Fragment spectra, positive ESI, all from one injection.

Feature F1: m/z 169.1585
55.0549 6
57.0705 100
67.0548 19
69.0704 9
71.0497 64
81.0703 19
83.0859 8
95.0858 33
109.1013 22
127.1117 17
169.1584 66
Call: Ion formula C11H21O+; adduct and structure open. May be an in-source fragment. Confidence 1.00. tR 3.3 min.
Assigned peaks: 55.0549 = C4H7+; 57.0705 = C4H9+; 67.0548 = C5H7+; 69.0704 = C5H9+; 71.0497 = C4H7O+ (C7H14 lost); 81.0703 = C6H9+ (C5H12O lost); 83.0859 = C6H11+ (C5H10O lost); 95.0858 = C7H11+ (C4H10O lost); 109.1013 = C8H13+ (C3H8O lost); 127.1117 = C8H15O+ (C3H6 lost); 169.1584 = C11H21O+ (precursor)

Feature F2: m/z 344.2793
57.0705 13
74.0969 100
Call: Ion formula C19H38NO4+; adduct and structure open. Confidence 0.94. tR 3.3 min.
Assigned peaks: 57.0705 = C4H9+; 74.0969 = C4H12N+

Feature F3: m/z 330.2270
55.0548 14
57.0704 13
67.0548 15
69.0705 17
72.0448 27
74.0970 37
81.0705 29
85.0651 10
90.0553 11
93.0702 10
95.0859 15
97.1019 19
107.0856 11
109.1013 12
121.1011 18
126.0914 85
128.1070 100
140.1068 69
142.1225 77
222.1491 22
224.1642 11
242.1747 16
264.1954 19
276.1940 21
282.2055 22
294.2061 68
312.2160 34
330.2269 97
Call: Ion formula C17H32NO5+; adduct and structure open. Confidence 0.98. tR 3.3 min.
Assigned peaks: 55.0548 = C4H7+; 57.0704 = C4H9+; 67.0548 = C5H7+; 69.0705 = C5H9+; 72.0448 = C3H6NO+; 74.0970 = C4H12N+; 81.0705 = C6H9+; 85.0651 = C5H9O+; 90.0553 = C3H8NO2+; 93.0702 = C7H9+; 95.0859 = C7H11+; 97.1019 = C7H13+; 107.0856 = C8H11+; 109.1013 = C8H13+; 121.1011 = C9H13+; 126.0914 = C7H12NO+; 128.1070 = C7H14NO+; 140.1068 = C8H14NO+; 142.1225 = C8H16NO+; 224.1642 = C13H22NO2+; 242.1747 = C13H24NO3+ (C4H8O2 lost); 264.1954 = C16H26NO2+ (CH6O3 lost); 294.2061 = C17H28NO3+ (2 H2O lost); 330.2269 = C17H32NO5+ (precursor)

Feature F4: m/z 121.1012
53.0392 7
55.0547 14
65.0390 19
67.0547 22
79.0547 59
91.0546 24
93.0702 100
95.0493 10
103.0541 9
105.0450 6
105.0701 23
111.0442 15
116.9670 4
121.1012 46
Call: Ion formula C9H13+; adduct and structure open. Confidence 1.00. tR 3.3 min.
Assigned peaks: 53.0392 = C4H5+ (C5H8 lost); 55.0547 = C4H7+ (C5H6 lost); 65.0390 = C5H5+ (C4H8 lost); 67.0547 = C5H7+ (C4H6 lost); 79.0547 = C6H7+ (C3H6 lost); 91.0546 = C7H7+ (C2H6 lost); 93.0702 = C7H9+ (C2H4 lost); 105.0701 = C8H9+ (CH4 lost); 121.1012 = C9H13+ (precursor)

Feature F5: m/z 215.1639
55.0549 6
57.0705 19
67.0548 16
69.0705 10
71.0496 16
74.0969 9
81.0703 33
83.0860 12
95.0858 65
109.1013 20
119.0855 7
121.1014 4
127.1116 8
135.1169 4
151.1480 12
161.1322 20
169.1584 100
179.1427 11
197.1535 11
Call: C12H23O3+; most likely C12H22O3 as [M+H]+. No structure assigned. Confidence 0.99. tR 3.3 min.
Candidates for C12H22O3 [M+H]+, with the chance of each: 5-oxododecanoic Acid, CCCCCCCC(=O)CCCC(=O)O (0.41); not listed (0.59)
Assigned peaks: 55.0549 = C4H7+; 57.0705 = C4H9+; 67.0548 = C5H7+; 69.0705 = C5H9+; 71.0496 = C4H7O+; 81.0703 = C6H9+; 83.0860 = C6H11+; 95.0858 = C7H11+; 109.1013 = C8H13+; 119.0855 = C9H11+ (C3H12O3 lost); 121.1014 = C9H13+ (C3H10O3 lost); 127.1116 = C8H15O+ (C4H8O2 lost); 135.1169 = C10H15+ (C2H8O3 lost); 151.1480 = C11H19+ (CH2O2 + H2O lost); 161.1322 = C12H17+ (3 H2O lost); 169.1584 = C11H21O+ (CH2O2 lost); 179.1427 = C12H19O+ (2 H2O lost); 197.1535 = C12H21O2+ (H2O lost)

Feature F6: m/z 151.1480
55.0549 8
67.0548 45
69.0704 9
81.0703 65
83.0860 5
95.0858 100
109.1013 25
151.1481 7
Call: Ion formula C11H19+; adduct and structure open. Confidence 1.00. tR 3.3 min.
Assigned peaks: 55.0549 = C4H7+ (C7H12 lost); 67.0548 = C5H7+ (C6H12 lost); 69.0704 = C5H9+ (C6H10 lost); 81.0703 = C6H9+ (C5H10 lost); 83.0860 = C6H11+ (C5H8 lost); 95.0858 = C7H11+ (C4H8 lost); 109.1013 = C8H13+ (C3H6 lost); 151.1481 = C11H19+ (precursor)

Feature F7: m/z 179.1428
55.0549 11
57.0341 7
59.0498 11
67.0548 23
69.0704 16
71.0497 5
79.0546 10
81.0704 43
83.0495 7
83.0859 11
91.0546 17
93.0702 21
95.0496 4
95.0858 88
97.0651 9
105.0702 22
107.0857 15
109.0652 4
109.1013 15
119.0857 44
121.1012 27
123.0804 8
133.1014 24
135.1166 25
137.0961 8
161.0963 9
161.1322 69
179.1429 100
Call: Ion formula C12H19O+; adduct and structure open. Confidence 1.00. tR 3.3 min.
Assigned peaks: 55.0549 = C4H7+; 57.0341 = C3H5O+; 59.0498 = C3H7O+; 67.0548 = C5H7+; 69.0704 = C5H9+; 71.0497 = C4H7O+; 79.0546 = C6H7+; 81.0704 = C6H9+ (C6H10O lost); 83.0495 = C5H7O+ (C7H12 lost); 83.0859 = C6H11+ (C6H8O lost); 91.0546 = C7H7+ (C5H12O lost); 93.0702 = C7H9+ (C5H10O lost); 95.0496 = C6H7O+ (C6H12 lost); 95.0858 = C7H11+ (C5H8O lost); 97.0651 = C6H9O+ (C6H10 lost); 105.0702 = C8H9+ (C4H10O lost); 107.0857 = C8H11+ (C4H8O lost); 109.0652 = C7H9O+ (C5H10 lost); 109.1013 = C8H13+ (C4H6O lost); 119.0857 = C9H11+ (C3H8O lost); 121.1012 = C9H13+ (C3H6O lost); 123.0804 = C8H11O+ (C4H8 lost); 133.1014 = C10H13+ (C2H6O lost); 135.1166 = C10H15+ (C2H4O lost); 137.0961 = C9H13O+ (C3H6 lost); 161.1322 = C12H17+ (H2O lost); 179.1429 = C12H19O+ (precursor)

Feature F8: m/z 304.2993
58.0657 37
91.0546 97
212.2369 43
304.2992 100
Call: [M]+ of C21H38N: Benzododecinium, CCCCCCCCCCCC[N+](C)(C)Cc1ccccc1, or an isomer much like it. Class: Benzene and substituted derivatives. Confidence 0.97. tR 3.3 min.
Candidates for C21H38N [M]+, with the chance of each: Benzododecinium, CCCCCCCCCCCC[N+](C)(C)Cc1ccccc1 (0.97); not listed (0.03)
Assigned peaks: 58.0657 = C3H8N+; 91.0546 = C7H7+; 212.2369 = C14H30N+ (C7H8 lost); 304.2992 = C21H38N+ (precursor)

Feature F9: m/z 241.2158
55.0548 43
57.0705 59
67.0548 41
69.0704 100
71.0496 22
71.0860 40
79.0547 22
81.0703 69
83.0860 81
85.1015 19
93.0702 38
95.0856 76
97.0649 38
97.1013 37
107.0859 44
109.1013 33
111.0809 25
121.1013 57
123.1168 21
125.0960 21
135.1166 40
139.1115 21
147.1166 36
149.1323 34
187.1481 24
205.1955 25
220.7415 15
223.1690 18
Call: Ion formula C15H29O2+; adduct and structure open. Confidence 0.99. tR 3.3 min.
Assigned peaks: 55.0548 = C4H7+; 57.0705 = C4H9+; 67.0548 = C5H7+; 69.0704 = C5H9+; 71.0496 = C4H7O+; 71.0860 = C5H11+; 79.0547 = C6H7+; 81.0703 = C6H9+; 83.0860 = C6H11+; 85.1015 = C6H13+; 93.0702 = C7H9+; 95.0856 = C7H11+; 97.0649 = C6H9O+; 97.1013 = C7H13+; 107.0859 = C8H11+; 109.1013 = C8H13+; 111.0809 = C7H11O+; 121.1013 = C9H13+; 123.1168 = C9H15+; 125.0960 = C8H13O+; 139.1115 = C9H15O+; 205.1955 = C15H25+ (2 H2O lost)

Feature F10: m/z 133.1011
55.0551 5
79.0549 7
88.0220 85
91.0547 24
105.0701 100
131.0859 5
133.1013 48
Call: Ion formula C10H13+; adduct and structure open. Confidence 1.00. tR 3.4 min.
Assigned peaks: 55.0551 = C4H7+ (C6H6 lost); 79.0549 = C6H7+ (C4H6 lost); 91.0547 = C7H7+ (C3H6 lost); 105.0701 = C8H9+ (C2H4 lost); 133.1013 = C10H13+ (precursor)

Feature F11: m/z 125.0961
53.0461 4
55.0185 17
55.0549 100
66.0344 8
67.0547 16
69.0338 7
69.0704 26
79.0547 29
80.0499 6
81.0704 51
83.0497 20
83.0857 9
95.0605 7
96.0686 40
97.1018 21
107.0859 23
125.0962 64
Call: Ion formula C8H13O+; adduct and structure open. Confidence 1.00. tR 3.4 min.
Assigned peaks: 55.0185 = C3H3O+ (C5H10 lost); 55.0549 = C4H7+ (C4H6O lost); 67.0547 = C5H7+ (C3H6O lost); 69.0338 = C4H5O+ (C4H8 lost); 69.0704 = C5H9+ (C3H4O lost); 79.0547 = C6H7+ (C2H6O lost); 81.0704 = C6H9+ (C2H4O lost); 83.0497 = C5H7O+ (C3H6 lost); 83.0857 = C6H11+ (C2H2O lost); 97.1018 = C7H13+ (CO lost); 107.0859 = C8H11+ (H2O lost); 125.0962 = C8H13O+ (precursor)

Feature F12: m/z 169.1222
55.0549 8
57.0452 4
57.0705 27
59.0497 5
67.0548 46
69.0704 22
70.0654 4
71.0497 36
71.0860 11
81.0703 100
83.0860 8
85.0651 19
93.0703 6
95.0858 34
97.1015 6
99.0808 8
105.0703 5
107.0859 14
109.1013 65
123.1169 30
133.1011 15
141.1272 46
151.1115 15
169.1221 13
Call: Ion formula C10H17O2+; adduct and structure open. Confidence 1.00. tR 3.4 min.
Assigned peaks: 55.0549 = C4H7+; 57.0705 = C4H9+; 59.0497 = C3H7O+; 67.0548 = C5H7+; 69.0704 = C5H9+; 71.0497 = C4H7O+ (C6H10O lost); 71.0860 = C5H11+ (C5H6O2 lost); 81.0703 = C6H9+ (C4H8O2 lost); 83.0860 = C6H11+ (C4H6O2 lost); 85.0651 = C5H9O+ (C5H8O lost); 93.0703 = C7H9+ (C3H8O2 lost); 95.0858 = C7H11+ (C3H6O2 lost); 97.1015 = C7H13+ (C3H4O2 lost); 99.0808 = C6H11O+ (C4H6O lost); 105.0703 = C8H9+ (C2H8O2 lost); 107.0859 = C8H11+ (C2H6O2 lost); 109.1013 = C8H13+ (C2H4O2 lost); 123.1169 = C9H15+ (CH2O2 lost); 133.1011 = C10H13+ (2 H2O lost); 141.1272 = C9H17O+ (CO lost); 151.1115 = C10H15O+ (H2O lost); 169.1221 = C10H17O2+ (precursor)

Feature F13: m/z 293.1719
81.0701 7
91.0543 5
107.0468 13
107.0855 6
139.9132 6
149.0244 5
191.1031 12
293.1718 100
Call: Ion formula C15H26NaO4+; adduct and structure open. This ion alone may not settle the call. Confidence 0.91. tR 3.4 min.
Assigned peaks: 81.0701 = C6H9+; 91.0543 = C7H7+; 107.0468 = C5H8NaO+; 107.0855 = C8H11+; 293.1718 = C15H26NaO4+ (precursor)

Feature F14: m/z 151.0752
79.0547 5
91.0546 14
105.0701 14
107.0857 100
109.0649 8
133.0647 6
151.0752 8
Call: C9H11O2+; most likely C9H10O2 as [M+H]+. No structure assigned. Class: Benzene and substituted derivatives. Confidence 0.99. tR 3.4 min.
Candidates for C9H10O2 [M+H]+, with the chance of each: 3,4-Dimethylbenzoic acid, Cc1ccc(C(=O)O)cc1C (0.23); Hydrocinnamic acid, O=C(O)CCc1ccccc1 (0.09); 3,5-dimethylbenzoic acid, Cc1cc(C)cc(C(=O)O)c1 (0.08); 2,3-dimethylbenzoic acid, Cc1cccc(C(=O)O)c1C (0.07); 2,4-dimethylbenzoic acid, Cc1ccc(C(=O)O)c(C)c1 (0.05); not listed (0.48)
Assigned peaks: 79.0547 = C6H7+ (C3H4O2 lost); 91.0546 = C7H7+ (C2H4O2 lost); 105.0701 = C8H9+ (CH2O2 lost); 107.0857 = C8H11+ (CO2 lost); 109.0649 = C7H9O+ (C2H2O lost); 133.0647 = C9H9O+ (H2O lost); 151.0752 = C9H11O2+ (precursor)

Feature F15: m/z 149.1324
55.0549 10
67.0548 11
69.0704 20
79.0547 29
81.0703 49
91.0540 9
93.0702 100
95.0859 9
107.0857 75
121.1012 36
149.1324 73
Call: Ion formula C11H17+; adduct and structure open. May be an in-source fragment. Confidence 1.00. tR 3.4 min.
Assigned peaks: 55.0549 = C4H7+ (C7H10 lost); 67.0548 = C5H7+ (C6H10 lost); 69.0704 = C5H9+ (C6H8 lost); 79.0547 = C6H7+ (C5H10 lost); 81.0703 = C6H9+ (C5H8 lost); 91.0540 = C7H7+ (C4H10 lost); 93.0702 = C7H9+ (C4H8 lost); 95.0859 = C7H11+ (C4H6 lost); 107.0857 = C8H11+ (C3H6 lost); 121.1012 = C9H13+ (C2H4 lost); 149.1324 = C11H17+ (precursor)

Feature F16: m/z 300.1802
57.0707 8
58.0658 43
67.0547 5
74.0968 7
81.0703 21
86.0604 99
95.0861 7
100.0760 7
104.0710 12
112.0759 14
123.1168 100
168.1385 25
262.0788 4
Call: Ion formula C15H26NO5+; adduct and structure open. Confidence 1.00. tR 3.5 min.
Assigned peaks: 57.0707 = C4H9+; 58.0658 = C3H8N+; 67.0547 = C5H7+; 74.0968 = C4H12N+; 81.0703 = C6H9+; 86.0604 = C4H8NO+; 95.0861 = C7H11+; 100.0760 = C5H10NO+; 104.0710 = C4H10NO2+; 112.0759 = C6H10NO+; 123.1168 = C9H15+; 168.1385 = C10H18NO+

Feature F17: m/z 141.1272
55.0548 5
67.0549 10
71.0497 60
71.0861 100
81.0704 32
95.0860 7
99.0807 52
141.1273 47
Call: C9H17O+; most likely C9H16O as [M+H]+. No structure assigned. Confidence 0.75. tR 3.5 min.
Candidates for C9H16O [M+H]+, with the chance of each: 1-Nonen-4-one, C=CCC(=O)CCCCC (0.12); not listed (0.88)
Assigned peaks: 55.0548 = C4H7+ (C5H10O lost); 67.0549 = C5H7+ (C4H10O lost); 71.0497 = C4H7O+ (C5H10 lost); 71.0861 = C5H11+ (C4H6O lost); 81.0704 = C6H9+ (C3H8O lost); 95.0860 = C7H11+ (C2H6O lost); 99.0807 = C6H11O+ (C3H6 lost); 141.1273 = C9H17O+ (precursor)

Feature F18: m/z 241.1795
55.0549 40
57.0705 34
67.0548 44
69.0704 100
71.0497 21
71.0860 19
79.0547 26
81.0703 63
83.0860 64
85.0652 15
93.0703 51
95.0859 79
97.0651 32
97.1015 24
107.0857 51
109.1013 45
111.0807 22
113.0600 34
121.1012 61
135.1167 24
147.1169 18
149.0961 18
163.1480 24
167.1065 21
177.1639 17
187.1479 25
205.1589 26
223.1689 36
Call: Ion formula C14H25O3+; adduct and structure open. Confidence 1.00. tR 3.5 min.
Candidates for C14H26O4 [M+H-H2O]+, with the chance of each: Tetradecanedioic acid, O=C(O)CCCCCCCCCCCCC(=O)O (0.41); not listed (0.59)
Assigned peaks: 55.0549 = C4H7+; 57.0705 = C4H9+; 67.0548 = C5H7+; 69.0704 = C5H9+; 71.0497 = C4H7O+; 71.0860 = C5H11+; 79.0547 = C6H7+; 81.0703 = C6H9+; 83.0860 = C6H11+; 85.0652 = C5H9O+; 93.0703 = C7H9+; 95.0859 = C7H11+; 97.0651 = C6H9O+; 97.1015 = C7H13+; 107.0857 = C8H11+; 109.1013 = C8H13+; 111.0807 = C7H11O+; 113.0600 = C6H9O2+; 121.1012 = C9H13+; 135.1167 = C10H15+; 147.1169 = C11H15+ (C3H10O3 lost); 163.1480 = C12H19+ (C2H6O3 lost); 167.1065 = C10H15O2+ (C4H10O lost); 177.1639 = C13H21+ (CH2O2 + H2O lost); 187.1479 = C14H19+ (3 H2O lost); 205.1589 = C14H21O+ (2 H2O lost); 223.1689 = C14H23O2+ (H2O lost)

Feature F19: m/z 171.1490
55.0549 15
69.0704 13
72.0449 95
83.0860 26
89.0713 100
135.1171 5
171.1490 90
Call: C9H19N2O+; most likely C9H18N2O as [M+H]+. No structure assigned. Confidence 0.91. tR 3.5 min.
Candidates for C9H18N2O [M+H]+, with the chance of each: 3-Cyclohexyl-1,1-dimethylurea, CN(C)C(=O)NC1CCCCC1 (0.25); not listed (0.75)
Assigned peaks: 55.0549 = C4H7+; 69.0704 = C5H9+; 72.0449 = C3H6NO+ (C6H13N lost); 83.0860 = C6H11+ (C3H8N2O lost); 89.0713 = C3H9N2O+ (C6H10 lost); 171.1490 = C9H19N2O+ (precursor)

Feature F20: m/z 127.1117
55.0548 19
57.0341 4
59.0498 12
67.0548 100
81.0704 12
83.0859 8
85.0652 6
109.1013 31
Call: Ion formula C8H15O+; adduct and structure open. Confidence 1.00. tR 3.5 min.
Assigned peaks: 55.0548 = C4H7+ (C4H8O lost); 57.0341 = C3H5O+ (C5H10 lost); 59.0498 = C3H7O+ (C5H8 lost); 67.0548 = C5H7+ (C3H8O lost); 81.0704 = C6H9+ (C2H6O lost); 83.0859 = C6H11+ (C2H4O lost); 85.0652 = C5H9O+ (C3H6 lost); 109.1013 = C8H13+ (H2O lost)

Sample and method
Species: Streptomyces sp.
Mass spectrometer: Q Exactive HF
Title: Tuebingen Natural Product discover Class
